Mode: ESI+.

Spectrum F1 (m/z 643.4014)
70.0651	23	C4H8N+
86.0963	30	C5H12N+
169.1334	39	C9H17N2O+
197.1282	70	C10H17N2O2+
215.1376	7
219.1342	4
298.1750	8	C14H24N3O4+
310.2116	11	C16H28N3O3+
316.1862	100	C14H26N3O5+
429.2704	6	C20H37N4O6+
Assignment: Ion C30H55N6O9+, likely [M+H]+ of C30H54N6O9; structure open. Class: Polypeptides. Confidence 0.95. tR 9.8 min.

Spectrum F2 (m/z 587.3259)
69.0336	14	C4H5O+
87.0439	33	C4H7O2+
89.0595	100	C4H9O2+
99.0439	31	C5H7O2+
111.0439	18	C6H7O2+
125.0597	9	C7H9O2+
131.0701	10	C6H11O3+
133.0857	69	C6H13O3+
155.0700	22	C8H11O3+
177.1118	18	C8H17O4+
Assignment: Composition C26H51O14+; not identified further. Confidence 0.97. tR 9.8 min.

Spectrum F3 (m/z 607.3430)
86.0963	100	C5H12N+
188.1027	47	C7H14N3O3+
199.1802	81	C11H23N2O+
216.0975	100	C8H14N3O4+
227.1749	61	C12H23N2O2+
267.1335	21	C13H19N2O4+
341.2176	39
363.1653	68	C17H23N4O5+
364.1492	29	C17H22N3O6+
381.1761	25	C17H25N4O6+
Assignment: Ion C29H47N6O8+, likely [M+H]+ of C29H46N6O8; structure open. Class: Carboxylic acids and derivatives. Confidence 1.00. tR 9.8 min.

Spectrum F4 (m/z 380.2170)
74.0599	5	C3H8NO+
86.0963	23	C5H12N+
101.0708	5	C4H9N2O+
120.0804	5	C8H10N+
142.1228	5	C8H16NO+
166.0861	9	C9H12NO2+
187.1439	100	C9H19N2O2+
215.1387	31	C10H19N2O3+
221.1280	5	C12H17N2O2+
267.1336	13	C13H19N2O4+
Assignment: Ion C19H30N3O5+, likely [M+H]+ of C19H29N3O5; structure open. Confidence 0.98. tR 9.8 min.
Structure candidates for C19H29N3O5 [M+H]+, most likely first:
  44% Thr-Ile-Phe, CCC(C)C(NC(=O)C(N)C(C)O)C(=O)NC(Cc1ccccc1)C(=O)O
  7% Thr-Leu-Phe, CC(C)CC(NC(=O)C(N)C(C)O)C(=O)NC(Cc1ccccc1)C(=O)O
  49% not listed

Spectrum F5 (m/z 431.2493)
86.0963	91	C5H12N+
132.1017	20	C6H14NO2+
157.1333	100	C8H17N2O+
173.1282	21	C8H17N2O2+
185.1283	66	C9H17N2O2+
201.1231	42	C9H17N2O3+
229.1177	29	C10H17N2O4+
231.1701	15	C11H23N2O3+
247.1283	72	C10H19N2O5+
300.1541	32	C13H22N3O5+
Assignment: Ion C19H35N4O7+, likely [M+H]+ of C19H34N4O7; structure open. Confidence 0.95. tR 9.8 min.

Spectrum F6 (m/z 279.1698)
86.0964	100	C5H12N+
120.0807	42	C8H10N+
129.1025	2
147.0472	1
149.0242	2
166.0477	4
166.0861	14	C9H12NO2+
190.0493	3
233.1640	3
279.1695	7	C15H23N2O3+ precursor
Assignment: Composition C15H23N2O3+; not identified further. Class: Carboxylic acids and derivatives. Confidence 1.00. tR 9.8 min.

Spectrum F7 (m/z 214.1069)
69.0699	29	C5H9+
73.0646	3
86.0963	26	C5H12N+
97.0648	5	C6H9O+
100.0392	100	C4H6NO2+
115.0751	3
126.0547	4
141.0000	4
168.1017	56	C9H14NO2+
214.1067	12	C10H16NO4+ precursor
Assignment: Composition C10H16NO4+; not identified further. Confidence 1.00. tR 9.9 min.

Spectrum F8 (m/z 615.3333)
70.0651	30	C4H8N+
171.1127	32	C8H15N2O2+
199.1074	27	C9H15N2O3+
256.1288	62	C11H18N3O4+
341.2176	45
369.2124	39
383.1915	22
484.2401	23	C21H34N5O8+
514.2861	26	C23H40N5O8+
615.3336	100	C27H47N6O10+ precursor
Assignment: Ion C27H47N6O10+, likely [M+H]+ of C27H46N6O10; structure open. Class: Polypeptides. Confidence 0.99. tR 9.9 min.

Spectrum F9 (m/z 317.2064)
69.0701	3
86.0963	100	C5H12N+
92.0813	3
120.0805	3
155.0700	4	C8H11O3+
199.1798	4
204.1228	35	C9H18NO4+
227.9789	4
270.9450	13
317.2071	10	C15H29N2O5+ precursor
Assignment: Ion C15H29N2O5+, likely [M+H]+ of C15H28N2O5; structure open. Confidence 0.97. tR 9.9 min.

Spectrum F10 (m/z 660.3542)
86.0963	100	C5H12N+
174.0872	8	C6H12N3O3+
202.0819	34	C7H12N3O4+
229.1179	13	C10H17N2O4+
233.1128	8	C9H17N2O5+
287.1706	14	C12H23N4O4+
297.1552	43	C13H21N4O4+
315.1656	99
346.1966	8	C15H28N3O6+
428.2494	15
Assignment: Ion C28H50N7O11+, likely [M+H]+ of C28H49N7O11; structure open. Confidence 1.00. tR 9.9 min.

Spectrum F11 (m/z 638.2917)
70.0651	43	C4H8N+
127.0862	8	C6H11N2O+
155.0813	27	C7H11N2O2+
212.1026	10	C9H14N3O3+
269.1237	13
320.1598	100	C16H22N3O4+
377.1812	19	C18H25N4O5+
434.2025	13	C20H28N5O6+
620.2821	8	C31H38N7O7+
638.2916	10	C31H40N7O8+ precursor
Assignment: Ion C31H40N7O8+, likely [M+H]+ of C31H39N7O8; structure open. Confidence 0.99. tR 9.9 min.

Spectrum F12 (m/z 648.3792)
86.0964	17
87.0440	34	C4H7O2+
89.0596	100	C4H9O2+
99.0438	25	C5H7O2+
111.0438	15	C6H7O2+
133.0858	82	C6H13O3+
155.0703	25	C8H11O3+
173.0808	13	C8H13O4+
177.1121	22	C8H17O4+
631.3511	18	C28H55O15+
Assignment: Ion C28H58NO15+, likely [M+NH4]+ of C28H54O15; structure open. Confidence 0.94. tR 9.9 min.
Structure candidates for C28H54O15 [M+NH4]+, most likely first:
  14% OCCOCCOCCOCCOCCOCCOC1COC2C(OCCOCCOCCOCCOCCO)COC12 (in silico)
  86% not listed

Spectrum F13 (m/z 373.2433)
86.0964	75	C5H12N+
146.1174	100	C7H16NO2+
182.1287	49	C9H16N3O+
183.1129	51	C9H15N2O2+
197.1155	39	C9H15N3O2+•
200.1390	73	C9H18N3O2+
210.1235	41	C10H16N3O2+
228.1339	27	C10H18N3O3+
302.1196	24
355.2346	47	C17H31N4O4+
Assignment: Ion C17H33N4O5+, likely [M+H]+ of C17H32N4O5; structure open. Class: Polypeptides. Confidence 0.94. tR 9.9 min.

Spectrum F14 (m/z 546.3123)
86.0963	89	C5H12N+
118.0859	4	C5H12NO2+
173.1282	73	C8H17N2O2+
201.1231	100	C9H17N2O3+
229.1179	47	C10H17N2O4+
233.1128	24	C9H17N2O5+
269.1855	4	C14H25N2O3+
314.2067	15	C15H28N3O4+
346.1966	21	C15H28N3O6+
429.2334	8	C19H33N4O7+
Assignment: Ion C24H44N5O9+, likely [M+H]+ of C24H43N5O9; structure open. Class: Carboxylic acids and derivatives. Confidence 1.00. tR 9.9 min.

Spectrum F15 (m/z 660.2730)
70.0651	3	C4H8N+
86.0963	22	C5H12N+
202.0809	9
287.1708	4	C12H23N4O4+
297.1546	10
315.1653	28	C13H23N4O5+
428.2526	4
513.2060	44	C22H30N6NaO7+
625.2349	4
660.2738	100	C31H39N7NaO8+ precursor
Assignment: Ion C31H39N7NaO8+, likely [M+Na]+ of C31H39N7O8; structure open. This ion alone may not settle the call. Confidence 0.92. tR 10.0 min.

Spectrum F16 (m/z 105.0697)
51.0232	1	C4H3+
53.0389	9	C4H5+
55.0180	1
64.0183	1
77.0385	1	C6H5+
79.0542	18	C6H7+
81.0332	1
95.0490	15
103.0542	10
105.0698	100	C8H9+ precursor
Assignment: Composition C8H9+; not identified further. Confidence 1.00. tR 10.0 min.

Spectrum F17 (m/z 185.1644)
55.0545	7	C4H7+
72.0807	100	C4H10N+
86.0963	92	C5H12N+
92.0795	4
125.0151	27
125.0357	2
126.0907	5	C7H12NO+
150.0675	3
153.0100	58
Assignment: Composition C10H21N2O+; not identified further. Confidence 1.00. tR 10.0 min.

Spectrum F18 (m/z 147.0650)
55.0545	6	C4H7+
57.0337	6	C3H5O+
61.0286	6	C2H5O2+
69.0335	100	C4H5O+
83.0490	16	C5H7O+
85.0283	24	C4H5O2+
111.0439	8	C6H7O2+
123.9642	7
124.0148	16
147.0646	10	C6H11O4+ precursor
Assignment: Composition C6H11O4+; not identified further. Class: Organooxygen compounds. Confidence 1.00. tR 10.0 min.
Structure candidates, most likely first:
  11% Arabino-2-deoxyhexose, OCC1OC(O)CC(O)C1O as [M+H-H2O]+
  11% Isosorbide, OC1COC2C(O)COC12 as [M+H]+
  11% 2-[(1R)-1,2-dihydroxyethyl]oxolane-3,4-diol, OCC(O)C1OCC(O)C1O as [M+H-H2O]+
  10% 1,5-anhydro-glucitol, OCC1OCC(O)C(O)C1O as [M+H-H2O]+
  3% 2-deoxyglucose, O=CCC(O)C(O)C(O)CO as [M+H-H2O]+
  54% not listed

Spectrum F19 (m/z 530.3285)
58.9251	5
70.0651	3	C4H8N+
86.0963	12	C5H12N+
115.0865	3	C5H11N2O+
225.1230	5	C11H17N2O3+
253.1653	9	C12H21N4O2+
271.1758	9	C12H23N4O3+
399.2337	5	C17H31N6O5+
417.2448	37	C17H33N6O6+
530.3288	100	C23H44N7O7+ precursor
Assignment: Ion C23H44N7O7+, likely [M+H]+ of C23H43N7O7; structure open. Confidence 0.93. tR 10.0 min.

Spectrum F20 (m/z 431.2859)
72.0807	38	C4H10N+
86.0963	100	C5H12N+
173.1282	18	C8H17N2O2+
185.1637	14	C10H21N2O+
187.1072	10	C8H15N2O3+
201.1233	21	C9H17N2O3+
219.1334	11	C9H19N2O4+
231.1706	13	C11H23N2O3+
245.1856	22	C12H25N2O3+
282.1813	18	C14H24N3O3+
Assignment: Ion C20H39N4O6+, likely [M+H]+ of C20H38N4O6; structure open. Confidence 0.94. tR 10.0 min.

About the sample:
Species: Homo sapiens
Preparation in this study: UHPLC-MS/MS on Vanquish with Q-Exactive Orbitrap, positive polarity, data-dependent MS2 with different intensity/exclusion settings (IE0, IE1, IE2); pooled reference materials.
Material: vaginal fluid
Method: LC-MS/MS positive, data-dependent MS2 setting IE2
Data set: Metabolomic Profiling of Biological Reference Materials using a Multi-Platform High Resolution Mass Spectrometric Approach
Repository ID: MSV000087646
